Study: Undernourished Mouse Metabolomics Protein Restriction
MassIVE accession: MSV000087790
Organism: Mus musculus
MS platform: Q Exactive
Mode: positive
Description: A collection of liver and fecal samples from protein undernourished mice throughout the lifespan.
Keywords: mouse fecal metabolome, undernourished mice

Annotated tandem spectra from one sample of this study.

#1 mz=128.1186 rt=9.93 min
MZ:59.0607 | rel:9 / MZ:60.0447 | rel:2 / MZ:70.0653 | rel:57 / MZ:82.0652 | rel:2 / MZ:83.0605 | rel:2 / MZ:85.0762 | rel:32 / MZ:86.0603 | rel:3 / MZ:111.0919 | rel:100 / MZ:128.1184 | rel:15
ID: Composition C6H14N3+; not identified further.
Chance of each structure for C6H13N3 [M+H]+: 10% 2-(2-methyl-4,5-dihydroimidazol-1-yl)ethanamine, CC1=NCCN1CCN; 90% other
Peak assignments: m/z 59.0607 C2H7N2+; m/z 70.0653 C4H8N+; m/z 85.0762 C4H9N2+; m/z 111.0919 C6H11N2+; m/z 128.1184 C6H14N3+ (precursor)

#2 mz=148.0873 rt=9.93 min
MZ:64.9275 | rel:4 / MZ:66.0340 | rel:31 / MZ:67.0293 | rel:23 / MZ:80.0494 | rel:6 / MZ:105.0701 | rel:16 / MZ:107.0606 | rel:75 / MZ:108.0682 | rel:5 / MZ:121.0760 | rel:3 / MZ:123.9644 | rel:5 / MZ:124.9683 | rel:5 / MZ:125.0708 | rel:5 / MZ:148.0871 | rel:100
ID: Composition C8H10N3+; not identified further.
Peak assignments: m/z 66.0340 C4H4N+; m/z 67.0293 C3H3N2+; m/z 80.0494 C5H6N+; m/z 107.0606 C6H7N2+; m/z 148.0871 C8H10N3+ (precursor)

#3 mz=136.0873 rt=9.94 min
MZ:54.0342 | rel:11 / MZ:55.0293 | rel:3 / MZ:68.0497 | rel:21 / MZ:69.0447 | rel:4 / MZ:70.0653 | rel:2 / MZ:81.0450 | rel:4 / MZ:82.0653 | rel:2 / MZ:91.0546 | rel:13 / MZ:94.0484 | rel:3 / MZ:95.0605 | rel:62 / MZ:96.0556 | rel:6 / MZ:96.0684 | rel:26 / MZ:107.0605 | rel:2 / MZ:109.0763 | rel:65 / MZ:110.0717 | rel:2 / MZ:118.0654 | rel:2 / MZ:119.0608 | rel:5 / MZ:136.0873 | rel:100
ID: Composition C7H10N3+; not identified further.
Peak assignments: m/z 54.0342 C3H4N+; m/z 55.0293 C2H3N2+; m/z 68.0497 C4H6N+; m/z 69.0447 C3H5N2+; m/z 81.0450 C4H5N2+; m/z 95.0605 C5H7N2+; m/z 96.0556 C4H6N3+; m/z 109.0763 C6H9N2+; m/z 119.0608 C7H7N2+; m/z 136.0873 C7H10N3+ (precursor)

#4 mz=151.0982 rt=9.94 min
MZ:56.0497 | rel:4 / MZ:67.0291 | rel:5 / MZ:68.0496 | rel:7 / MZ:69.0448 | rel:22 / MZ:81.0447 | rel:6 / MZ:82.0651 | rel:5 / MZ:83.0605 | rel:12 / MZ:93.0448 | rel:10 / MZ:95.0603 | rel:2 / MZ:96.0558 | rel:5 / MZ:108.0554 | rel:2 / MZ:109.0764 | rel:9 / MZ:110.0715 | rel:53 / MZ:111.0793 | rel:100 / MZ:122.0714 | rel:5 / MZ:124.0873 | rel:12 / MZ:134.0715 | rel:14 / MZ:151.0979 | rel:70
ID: Composition C7H11N4+; not identified further.
Peak assignments: m/z 56.0497 C3H6N+; m/z 67.0291 C3H3N2+; m/z 68.0496 C4H6N+; m/z 69.0448 C3H5N2+; m/z 81.0447 C4H5N2+; m/z 82.0651 C5H8N+; m/z 83.0605 C4H7N2+; m/z 93.0448 C5H5N2+; m/z 96.0558 C4H6N3+; m/z 109.0764 C6H9N2+; m/z 110.0715 C5H8N3+; m/z 122.0714 C6H8N3+; m/z 124.0873 C6H10N3+; m/z 134.0715 C7H8N3+; m/z 151.0979 C7H11N4+ (precursor)

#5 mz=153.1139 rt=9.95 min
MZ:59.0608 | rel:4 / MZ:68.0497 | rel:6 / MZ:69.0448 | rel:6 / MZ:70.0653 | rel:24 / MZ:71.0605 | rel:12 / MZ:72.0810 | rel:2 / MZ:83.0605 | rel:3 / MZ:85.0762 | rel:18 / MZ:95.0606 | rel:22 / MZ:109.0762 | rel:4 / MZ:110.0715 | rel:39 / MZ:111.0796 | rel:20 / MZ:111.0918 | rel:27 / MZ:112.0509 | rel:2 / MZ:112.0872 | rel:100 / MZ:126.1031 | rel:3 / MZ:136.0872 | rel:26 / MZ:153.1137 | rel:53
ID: Composition C7H13N4+; not identified further.
Peak assignments: m/z 68.0497 C4H6N+; m/z 69.0448 C3H5N2+; m/z 70.0653 C4H8N+; m/z 71.0605 C3H7N2+; m/z 85.0762 C4H9N2+; m/z 95.0606 C5H7N2+; m/z 109.0762 C6H9N2+; m/z 110.0715 C5H8N3+; m/z 111.0918 C6H11N2+; m/z 112.0872 C5H10N3+; m/z 136.0872 C7H10N3+; m/z 153.1137 C7H13N4+ (precursor)

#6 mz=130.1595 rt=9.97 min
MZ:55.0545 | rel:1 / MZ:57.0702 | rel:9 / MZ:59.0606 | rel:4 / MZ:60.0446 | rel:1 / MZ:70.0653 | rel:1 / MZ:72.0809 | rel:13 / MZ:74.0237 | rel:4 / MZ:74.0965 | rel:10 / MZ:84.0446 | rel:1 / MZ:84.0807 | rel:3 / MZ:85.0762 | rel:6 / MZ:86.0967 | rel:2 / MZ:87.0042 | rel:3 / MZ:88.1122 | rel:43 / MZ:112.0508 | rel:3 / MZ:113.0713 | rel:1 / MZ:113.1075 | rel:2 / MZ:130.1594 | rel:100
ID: Composition C8H20N+; not identified further. Likely class: Organonitrogen compounds.
Peak assignments: m/z 57.0702 C4H9+; m/z 72.0809 C4H10N+; m/z 74.0965 C4H12N+; m/z 86.0967 C5H12N+; m/z 88.1122 C5H14N+; m/z 130.1594 C8H20N+ (precursor)

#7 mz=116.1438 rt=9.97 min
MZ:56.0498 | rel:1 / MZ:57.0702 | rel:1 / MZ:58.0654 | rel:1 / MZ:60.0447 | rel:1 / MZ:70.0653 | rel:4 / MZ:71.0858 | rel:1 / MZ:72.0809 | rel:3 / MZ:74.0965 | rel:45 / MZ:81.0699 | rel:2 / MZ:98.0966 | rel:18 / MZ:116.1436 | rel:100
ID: Likely formula C7H17N ([M+H]+, ion C7H18N+). Likely class: Organonitrogen compounds.
Chance of each structure for C7H17N [M+H]+: 10% N,N-diethylpropan-2-amine, CCN(CC)C(C)C; 6% CCCN(CC)CC; 84% other
Peak assignments: m/z 72.0809 C4H10N+; m/z 74.0965 C4H12N+; m/z 116.1436 C7H18N+ (precursor)

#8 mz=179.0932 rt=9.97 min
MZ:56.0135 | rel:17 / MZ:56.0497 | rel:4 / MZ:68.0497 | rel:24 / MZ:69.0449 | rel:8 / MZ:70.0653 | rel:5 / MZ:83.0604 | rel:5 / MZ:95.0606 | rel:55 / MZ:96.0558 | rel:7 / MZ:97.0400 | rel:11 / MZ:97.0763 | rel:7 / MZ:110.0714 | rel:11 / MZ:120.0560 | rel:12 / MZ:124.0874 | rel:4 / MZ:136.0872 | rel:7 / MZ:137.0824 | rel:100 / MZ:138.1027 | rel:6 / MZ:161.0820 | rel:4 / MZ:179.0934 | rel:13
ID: Composition C8H11N4O+; not identified further.
Peak assignments: m/z 56.0135 C2H2NO+; m/z 56.0497 C3H6N+; m/z 68.0497 C4H6N+; m/z 69.0449 C3H5N2+; m/z 70.0653 C4H8N+; m/z 83.0604 C4H7N2+; m/z 95.0606 C5H7N2+; m/z 96.0558 C4H6N3+; m/z 97.0400 C4H5N2O+; m/z 97.0763 C5H9N2+; m/z 110.0714 C5H8N3+; m/z 120.0560 C6H6N3+; m/z 124.0874 C6H10N3+; m/z 136.0872 C7H10N3+; m/z 137.0824 C6H9N4+; m/z 161.0820 C8H9N4+; m/z 179.0934 C8H11N4O+ (precursor)

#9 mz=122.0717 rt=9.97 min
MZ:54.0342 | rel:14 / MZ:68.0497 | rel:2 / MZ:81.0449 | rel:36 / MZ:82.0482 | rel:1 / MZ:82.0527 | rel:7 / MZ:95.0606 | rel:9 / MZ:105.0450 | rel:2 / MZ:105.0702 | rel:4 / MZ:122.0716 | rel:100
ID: Composition C6H8N3+; not identified further.
Peak assignments: m/z 54.0342 C3H4N+; m/z 68.0497 C4H6N+; m/z 81.0449 C4H5N2+; m/z 95.0606 C5H7N2+; m/z 105.0450 C6H5N2+; m/z 122.0716 C6H8N3+ (precursor)

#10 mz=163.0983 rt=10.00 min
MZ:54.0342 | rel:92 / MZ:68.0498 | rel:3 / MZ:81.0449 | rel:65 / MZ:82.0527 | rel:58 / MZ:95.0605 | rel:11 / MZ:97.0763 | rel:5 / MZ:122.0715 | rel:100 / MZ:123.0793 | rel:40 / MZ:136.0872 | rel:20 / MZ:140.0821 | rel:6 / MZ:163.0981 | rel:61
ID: Composition C8H11N4+; not identified further.
Peak assignments: m/z 54.0342 C3H4N+; m/z 81.0449 C4H5N2+; m/z 95.0605 C5H7N2+; m/z 97.0763 C5H9N2+; m/z 122.0715 C6H8N3+; m/z 123.0793 C6H9N3+•; m/z 136.0872 C7H10N3+; m/z 163.0981 C8H11N4+ (precursor)

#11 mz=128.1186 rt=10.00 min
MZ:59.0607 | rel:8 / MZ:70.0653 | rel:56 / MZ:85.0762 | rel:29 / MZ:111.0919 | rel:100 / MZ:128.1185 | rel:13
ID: Composition C6H14N3+; not identified further.
Chance of each structure for C6H13N3 [M+H]+: 10% 2-(2-methyl-4,5-dihydroimidazol-1-yl)ethanamine, CC1=NCCN1CCN; 90% other
Peak assignments: m/z 59.0607 C2H7N2+; m/z 70.0653 C4H8N+; m/z 85.0762 C4H9N2+; m/z 111.0919 C6H11N2+; m/z 128.1185 C6H14N3+ (precursor)

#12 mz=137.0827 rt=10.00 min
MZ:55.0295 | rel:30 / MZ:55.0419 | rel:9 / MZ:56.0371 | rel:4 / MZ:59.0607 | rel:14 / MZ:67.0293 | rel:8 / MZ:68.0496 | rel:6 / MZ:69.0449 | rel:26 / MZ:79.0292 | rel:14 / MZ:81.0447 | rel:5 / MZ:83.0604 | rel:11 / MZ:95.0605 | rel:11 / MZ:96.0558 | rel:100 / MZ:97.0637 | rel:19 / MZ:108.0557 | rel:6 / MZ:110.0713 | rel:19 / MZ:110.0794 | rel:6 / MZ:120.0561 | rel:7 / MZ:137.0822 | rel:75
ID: Composition C6H9N4+; not identified further.
Peak assignments: m/z 55.0295 C2H3N2+; m/z 59.0607 C2H7N2+; m/z 67.0293 C3H3N2+; m/z 68.0496 C4H6N+; m/z 69.0449 C3H5N2+; m/z 79.0292 C4H3N2+; m/z 81.0447 C4H5N2+; m/z 83.0604 C4H7N2+; m/z 95.0605 C5H7N2+; m/z 96.0558 C4H6N3+; m/z 108.0557 C5H6N3+; m/z 110.0713 C5H8N3+; m/z 120.0561 C6H6N3+; m/z 137.0822 C6H9N4+ (precursor)
